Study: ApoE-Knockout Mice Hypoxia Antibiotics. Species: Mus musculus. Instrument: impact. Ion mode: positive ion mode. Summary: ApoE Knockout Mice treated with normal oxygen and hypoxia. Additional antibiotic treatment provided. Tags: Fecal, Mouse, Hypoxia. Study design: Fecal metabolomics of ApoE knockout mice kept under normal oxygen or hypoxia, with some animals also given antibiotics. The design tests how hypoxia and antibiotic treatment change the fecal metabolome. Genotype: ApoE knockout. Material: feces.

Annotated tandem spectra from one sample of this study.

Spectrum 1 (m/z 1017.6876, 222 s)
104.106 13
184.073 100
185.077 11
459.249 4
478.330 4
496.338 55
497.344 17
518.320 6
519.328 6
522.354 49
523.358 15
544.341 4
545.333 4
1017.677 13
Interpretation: Unknown.

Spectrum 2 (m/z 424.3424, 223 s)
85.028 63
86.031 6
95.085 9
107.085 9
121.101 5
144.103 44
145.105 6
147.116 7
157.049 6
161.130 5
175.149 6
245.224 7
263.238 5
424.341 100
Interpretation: acylcarnitine; CAR 18:2; C25H45NO4; [M+H]+.
Peaks: m/z 424.341 precursor | m/z 263.238 C18H31O+ | m/z 245.224 C18H29+ | m/z 157.049 C7H9O4+ | m/z 147.116 C11H15+ | m/z 144.103 C7H14NO2+ | m/z 121.101 C9H13+ | m/z 107.085 C8H11+ | m/z 95.085 C7H11+ | m/z 85.028 C4H5O2+

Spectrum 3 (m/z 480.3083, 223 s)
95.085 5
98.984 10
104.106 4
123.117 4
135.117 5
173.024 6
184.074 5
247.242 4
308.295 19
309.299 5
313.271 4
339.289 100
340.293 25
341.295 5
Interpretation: Fragments are those of a lysophosphatidylethanolamine. Mass fits LPE 18:1, C23H46NO7P, as [M+H]+.
Peaks: m/z 339.289 C21H39O3+ | m/z 313.271 C19H37O3+ | m/z 308.295 C20H38NO+ | m/z 247.242 C18H31+ | m/z 135.117 C10H15+ | m/z 123.117 C9H15+ | m/z 98.984 H4O4P+ | m/z 95.085 C7H11+

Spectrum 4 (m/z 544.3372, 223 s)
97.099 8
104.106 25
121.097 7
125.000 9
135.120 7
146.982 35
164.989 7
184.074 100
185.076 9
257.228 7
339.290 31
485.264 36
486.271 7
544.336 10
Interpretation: Composition C26H52NNaO7P+; not identified further.
Peaks: m/z 544.336 precursor | m/z 485.264 C23H43NaO7P+ loss of C3H9N | m/z 339.290 C21H39O3+ | m/z 146.982 C2H5NaO4P+ | m/z 104.106 C5H14NO+

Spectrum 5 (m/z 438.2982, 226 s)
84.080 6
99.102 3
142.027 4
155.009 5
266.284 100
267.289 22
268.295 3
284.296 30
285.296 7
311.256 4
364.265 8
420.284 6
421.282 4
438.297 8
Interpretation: Ion C21H45NO6P+, likely [M+H]+ of C21H44NO6P; structure open.
Peaks: m/z 438.297 precursor | m/z 420.284 C21H43NO5P+ loss of H2O | m/z 284.296 C18H38NO+ | m/z 266.284 C18H36N+ | m/z 142.027 C2H9NO4P+ | m/z 84.080 C5H10N+

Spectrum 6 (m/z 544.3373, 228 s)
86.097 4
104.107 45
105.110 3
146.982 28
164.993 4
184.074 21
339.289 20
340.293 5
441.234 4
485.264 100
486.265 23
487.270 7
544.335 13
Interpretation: [M+Na]+ of C26H52NO7P. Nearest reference: LPC 18:1; the fit is partial.
Peaks: m/z 544.335 precursor | m/z 485.264 C23H43NaO7P+ loss of C3H9N | m/z 441.234 C21H39NaO6P+ | m/z 339.289 C21H39O3+ | m/z 146.982 C2H5NaO4P+ | m/z 104.107 C5H14NO+ | m/z 86.097 C5H12N+

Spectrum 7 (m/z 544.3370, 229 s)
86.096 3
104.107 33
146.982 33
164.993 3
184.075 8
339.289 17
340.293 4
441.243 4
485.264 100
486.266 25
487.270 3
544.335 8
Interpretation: Ion C26H52NNaO7P+, likely [M+Na]+ of C26H52NO7P; structure open.
Peaks: m/z 544.335 precursor | m/z 485.264 C23H43NaO7P+ loss of C3H9N | m/z 339.289 C21H39O3+ | m/z 184.075 C12H10NO+ | m/z 146.982 C2H5NaO4P+ | m/z 104.107 C5H14NO+

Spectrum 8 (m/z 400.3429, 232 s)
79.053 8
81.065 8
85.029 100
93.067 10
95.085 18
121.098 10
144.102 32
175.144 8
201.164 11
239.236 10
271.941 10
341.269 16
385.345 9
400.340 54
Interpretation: Lipid: CAR 16:0 (C23H45NO4, [M+H]+).
Peaks: m/z 400.340 precursor | m/z 341.269 C20H37O4+ loss of C3H9N | m/z 239.236 C16H31O+ | m/z 201.164 C15H21+ | m/z 144.102 C7H14NO2+ | m/z 95.085 C7H11+ | m/z 85.029 C4H5O2+ | m/z 79.053 C6H7+

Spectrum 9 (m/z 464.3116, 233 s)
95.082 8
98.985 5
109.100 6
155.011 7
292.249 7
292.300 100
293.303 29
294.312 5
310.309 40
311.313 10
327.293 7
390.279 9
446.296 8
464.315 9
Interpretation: Ion C23H47NO6P+, likely [M+H]+ of C23H46NO6P; structure open. Likely class: Glycerophospholipids.
Peaks: m/z 464.315 precursor | m/z 390.279 C20H41NO4P+ loss of C3H6O2 | m/z 310.309 C20H40NO+ | m/z 292.300 C20H38N+ | m/z 155.011 C3H8O5P+ | m/z 109.100 C8H13+ | m/z 98.985 H4O4P+
Chance of each structure for C23H46NO6P [M+H]+: 0.14 CCCCCC=CCC=CCCCCCCCCNCCOP(=O)(O)OCC(O)CO (in silico) | 0.86 not listed

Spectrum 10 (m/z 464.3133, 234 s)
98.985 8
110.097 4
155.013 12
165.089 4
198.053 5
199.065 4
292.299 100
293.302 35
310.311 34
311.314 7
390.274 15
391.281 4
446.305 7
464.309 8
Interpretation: Ion C23H47NO6P+, likely [M+H]+ of C23H46NO6P; structure open. Likely class: Glycerophospholipids.
Peaks: m/z 464.309 precursor | m/z 446.305 C23H45NO5P+ loss of H2O | m/z 390.274 C20H41NO4P+ loss of C3H6O2 | m/z 310.311 C20H40NO+ | m/z 292.299 C20H38N+ | m/z 165.089 C10H13O2+ | m/z 98.985 H4O4P+
Chance of each structure for C23H46NO6P [M+H]+: 0.14 CCCCCC=CCC=CCCCCCCCCNCCOP(=O)(O)OCC(O)CO (in silico) | 0.86 not listed

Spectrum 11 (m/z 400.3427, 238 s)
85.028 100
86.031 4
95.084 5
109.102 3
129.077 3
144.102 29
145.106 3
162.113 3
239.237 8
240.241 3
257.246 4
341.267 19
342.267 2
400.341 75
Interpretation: Lipid: CAR 16:0 (C23H45NO4, [M+H]+).
Peaks: m/z 400.341 precursor | m/z 341.267 C20H37O4+ loss of C3H9N | m/z 257.246 C16H33O2+ | m/z 239.237 C16H31O+ | m/z 144.102 C7H14NO2+ | m/z 95.084 C7H11+ | m/z 85.028 C4H5O2+

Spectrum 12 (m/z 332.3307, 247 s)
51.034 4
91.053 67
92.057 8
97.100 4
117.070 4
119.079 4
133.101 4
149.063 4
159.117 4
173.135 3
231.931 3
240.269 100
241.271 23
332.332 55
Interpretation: [M]+ of C23H42N: Benzyl-dimethyl-tetradecylammonium, CCCCCCCCCCCCCC[N+](C)(C)Cc1ccccc1, or an isomer much like it.
Peaks: m/z 332.332 precursor | m/z 240.269 C16H34N+ loss of C7H8 | m/z 117.070 C9H9+ | m/z 91.053 C7H7+
Chance of each structure for C23H42N [M]+: 0.95 Benzyl-dimethyl-tetradecylammonium, CCCCCCCCCCCCCC[N+](C)(C)Cc1ccccc1 | 0.05 not listed

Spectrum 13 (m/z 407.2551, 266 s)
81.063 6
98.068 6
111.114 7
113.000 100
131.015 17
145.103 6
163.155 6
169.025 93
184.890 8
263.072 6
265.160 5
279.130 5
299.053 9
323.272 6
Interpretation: Not annotated.

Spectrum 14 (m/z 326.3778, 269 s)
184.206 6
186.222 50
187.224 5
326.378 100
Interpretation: [M]+ of C22H48N: Didecyl-dimethylammonium, CCCCCCCCCC[N+](C)(C)CCCCCCCCCC, or an isomer much like it.
Peaks: m/z 326.378 precursor | m/z 186.222 C12H28N+ | m/z 184.206 C12H26N+
Chance of each structure for C22H48N [M]+: 0.48 Didecyl-dimethylammonium, CCCCCCCCCC[N+](C)(C)CCCCCCCCCC | 0.52 not listed

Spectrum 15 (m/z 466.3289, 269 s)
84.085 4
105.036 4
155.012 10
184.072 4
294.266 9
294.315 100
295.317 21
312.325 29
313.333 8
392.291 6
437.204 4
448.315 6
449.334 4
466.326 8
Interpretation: Ion C23H49NO6P+, likely [M+H]+ of C23H48NO6P; structure open.
Peaks: m/z 466.326 precursor | m/z 448.315 C23H47NO5P+ loss of H2O | m/z 392.291 C20H43NO4P+ loss of C3H6O2 | m/z 312.325 C20H42NO+ | m/z 294.315 C20H40N+ | m/z 184.072 C5H15NO4P+
Chance of each structure for C23H48NO6P [M+H]+: 0.09 CCCCCCCCC=CCCCCCCCCNCCOP(=O)(O)OCC(O)CO (in silico) | 0.91 not listed

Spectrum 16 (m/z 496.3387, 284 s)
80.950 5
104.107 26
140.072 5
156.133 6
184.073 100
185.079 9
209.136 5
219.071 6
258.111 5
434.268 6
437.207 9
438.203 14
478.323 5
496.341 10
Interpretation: Level 3: LPC 16:0 | C24H50NO7P | [M+H]+. The spectrum gives chain length, not branching or attachment site.
Peaks: m/z 496.341 precursor | m/z 434.268 C21H41NO6P+ loss of C3H10O | m/z 184.073 C5H15NO4P+ | m/z 104.107 C5H14NO+

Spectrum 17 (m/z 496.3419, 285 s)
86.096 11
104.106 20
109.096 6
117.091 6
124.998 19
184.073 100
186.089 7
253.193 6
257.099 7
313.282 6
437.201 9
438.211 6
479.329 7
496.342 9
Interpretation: Level 3: LPC 16:0 | C24H50NO7P | [M+H]+.
Peaks: m/z 496.342 precursor | m/z 186.089 C5H17NO4P+ | m/z 184.073 C5H15NO4P+ | m/z 117.091 C6H13O2+ | m/z 104.106 C5H14NO+ | m/z 86.096 C5H12N+

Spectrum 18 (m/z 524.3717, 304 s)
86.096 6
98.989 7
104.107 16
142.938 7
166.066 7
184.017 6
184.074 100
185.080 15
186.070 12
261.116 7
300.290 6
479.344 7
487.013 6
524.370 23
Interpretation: Lipid: LPC 18:0 (C26H54NO7P, [M+H]+).
Peaks: m/z 524.370 precursor | m/z 300.290 C18H38NO2+ | m/z 184.074 C5H15NO4P+ | m/z 166.066 C12H8N+ | m/z 104.107 C5H14NO+ | m/z 86.096 C5H12N+

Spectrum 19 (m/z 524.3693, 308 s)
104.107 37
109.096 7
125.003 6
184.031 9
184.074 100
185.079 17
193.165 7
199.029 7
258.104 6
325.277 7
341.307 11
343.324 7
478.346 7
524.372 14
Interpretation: LPC 18:0, C26H54NO7P, [M+H]+; lysophosphatidylcholine by its class-specific fragments.
Peaks: m/z 524.372 precursor | m/z 104.107 C5H14NO+

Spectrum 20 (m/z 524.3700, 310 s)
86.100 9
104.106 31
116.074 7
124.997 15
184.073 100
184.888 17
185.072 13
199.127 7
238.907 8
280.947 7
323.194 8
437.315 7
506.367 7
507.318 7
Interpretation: LPC 18:0, C26H54NO7P, [M+H]+; lysophosphatidylcholine by its class-specific fragments.
Peaks: m/z 184.073 C5H15NO4P+ | m/z 104.106 C5H14NO+

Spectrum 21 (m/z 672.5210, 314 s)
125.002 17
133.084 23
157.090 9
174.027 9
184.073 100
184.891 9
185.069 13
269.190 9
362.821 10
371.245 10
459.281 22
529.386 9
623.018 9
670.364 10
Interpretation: No confident match or formula.

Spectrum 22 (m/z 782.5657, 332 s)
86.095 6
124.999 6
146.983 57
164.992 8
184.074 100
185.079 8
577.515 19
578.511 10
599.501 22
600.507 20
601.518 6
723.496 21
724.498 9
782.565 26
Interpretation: Composition C42H82NNaO8P+; not identified further.
Peaks: m/z 782.565 precursor | m/z 723.496 C39H73NaO8P+ loss of C3H9N | m/z 184.074 C12H10NO+ | m/z 164.992 C2H7NaO5P+ | m/z 146.983 C4H4O4P+

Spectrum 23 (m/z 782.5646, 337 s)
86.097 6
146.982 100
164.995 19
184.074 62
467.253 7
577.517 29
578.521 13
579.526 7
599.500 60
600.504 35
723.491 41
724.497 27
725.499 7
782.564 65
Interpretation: Ion C42H82NNaO8P+, likely [M+Na]+ of C42H82NO8P; structure open.
Peaks: m/z 782.564 precursor | m/z 723.491 C39H73NaO8P+ loss of C3H9N | m/z 600.504 C33H72NNaO4P+ | m/z 467.253 C23H41NaO6P+ | m/z 146.982 C2H5NaO4P+ | m/z 86.097 C5H12N+

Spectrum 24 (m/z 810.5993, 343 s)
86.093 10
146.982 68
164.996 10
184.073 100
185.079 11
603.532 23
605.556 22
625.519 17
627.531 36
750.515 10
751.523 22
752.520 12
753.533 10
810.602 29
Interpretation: Composition C44H86NNaO8P+; not identified further.
Peaks: m/z 810.602 precursor | m/z 753.533 C41H79NaO8P+ loss of C3H7N | m/z 752.520 C40H76NNaO8P+ loss of C4H10 | m/z 751.523 C41H77NaO8P+ loss of C3H9N | m/z 146.982 C2H5NaO4P+

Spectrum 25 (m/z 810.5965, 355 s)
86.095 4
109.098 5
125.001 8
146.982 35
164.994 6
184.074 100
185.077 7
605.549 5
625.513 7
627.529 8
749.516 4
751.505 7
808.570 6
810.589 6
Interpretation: Ion C46H85NO8P+, likely [M+H]+ of C46H84NO8P; structure open. Likely class: Glycerophospholipids.
Peaks: m/z 605.549 C39H73O4+ | m/z 184.074 C5H15NO4P+ | m/z 164.994 C4H6O5P+

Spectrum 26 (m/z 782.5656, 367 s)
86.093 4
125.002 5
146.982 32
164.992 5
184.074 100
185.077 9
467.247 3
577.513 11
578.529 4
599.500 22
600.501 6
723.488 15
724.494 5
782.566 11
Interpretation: Composition C42H82NNaO8P+; not identified further.
Peaks: m/z 782.566 precursor | m/z 723.488 C39H73NaO8P+ loss of C3H9N | m/z 164.992 C2H7NaO5P+ | m/z 146.982 C2H5NaO4P+

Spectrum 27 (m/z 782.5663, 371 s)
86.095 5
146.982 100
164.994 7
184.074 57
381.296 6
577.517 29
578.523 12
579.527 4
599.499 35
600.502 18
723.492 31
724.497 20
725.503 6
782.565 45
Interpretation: Ion C42H82NNaO8P+, likely [M+Na]+ of C42H82NO8P; structure open. Likely class: Glycerophospholipids.
Peaks: m/z 782.565 precursor | m/z 723.492 C39H73NaO8P+ loss of C3H9N | m/z 146.982 C2H5NaO4P+ | m/z 86.095 C5H12N+

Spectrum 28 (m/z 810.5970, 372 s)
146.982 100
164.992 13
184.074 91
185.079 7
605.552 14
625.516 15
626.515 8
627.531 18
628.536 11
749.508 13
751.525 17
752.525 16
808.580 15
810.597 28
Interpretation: Composition C44H86NNaO8P+; not identified further.
Peaks: m/z 810.597 precursor | m/z 751.525 C41H77NaO8P+ loss of C3H9N | m/z 628.536 C35H76NNaO4P+ | m/z 164.992 C2H7NaO5P+ | m/z 146.982 C2H5NaO4P+

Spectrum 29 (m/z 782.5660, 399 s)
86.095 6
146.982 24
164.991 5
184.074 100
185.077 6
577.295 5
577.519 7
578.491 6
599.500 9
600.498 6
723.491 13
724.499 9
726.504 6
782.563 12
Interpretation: Composition C42H82NNaO8P+; not identified further. Likely class: Glycerophospholipids.
Peaks: m/z 782.563 precursor | m/z 726.504 C38H74NNaO8P+ loss of C4H8 | m/z 723.491 C39H73NaO8P+ loss of C3H9N | m/z 164.991 C2H7NaO5P+ | m/z 146.982 C2H5NaO4P+ | m/z 86.095 C5H12N+

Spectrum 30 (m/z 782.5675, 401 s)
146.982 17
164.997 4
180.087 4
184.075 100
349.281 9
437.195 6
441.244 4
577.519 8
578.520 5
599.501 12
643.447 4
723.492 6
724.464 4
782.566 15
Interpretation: Composition C42H82NNaO8P+; not identified further. Likely class: Glycerophospholipids.
Peaks: m/z 782.566 precursor | m/z 723.492 C39H73NaO8P+ loss of C3H9N | m/z 184.075 C12H10NO+ | m/z 180.087 C6H14NO5+ | m/z 146.982 C2H5NaO4P+

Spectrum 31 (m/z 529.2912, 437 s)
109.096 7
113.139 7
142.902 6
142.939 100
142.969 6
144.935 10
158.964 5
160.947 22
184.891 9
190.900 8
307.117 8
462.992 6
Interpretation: Unassigned.

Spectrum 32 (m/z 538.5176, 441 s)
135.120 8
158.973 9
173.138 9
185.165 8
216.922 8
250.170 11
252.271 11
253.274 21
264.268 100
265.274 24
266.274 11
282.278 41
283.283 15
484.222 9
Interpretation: ceramide; Cer 18:1;O2/16:0; C34H67NO3; [M+H]+.
Peaks: m/z 282.278 C18H36NO+ | m/z 264.268 C18H34N+

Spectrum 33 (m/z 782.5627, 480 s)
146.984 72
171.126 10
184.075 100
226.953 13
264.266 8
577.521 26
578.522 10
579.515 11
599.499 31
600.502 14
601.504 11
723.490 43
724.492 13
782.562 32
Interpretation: Composition C42H82NNaO8P+; not identified further. Likely class: Glycerophospholipids.
Peaks: m/z 723.490 C39H73NaO8P+ loss of C3H9N | m/z 579.515 C40H67O2+ | m/z 184.075 C12H10NO+ | m/z 146.984 C4H4O4P+
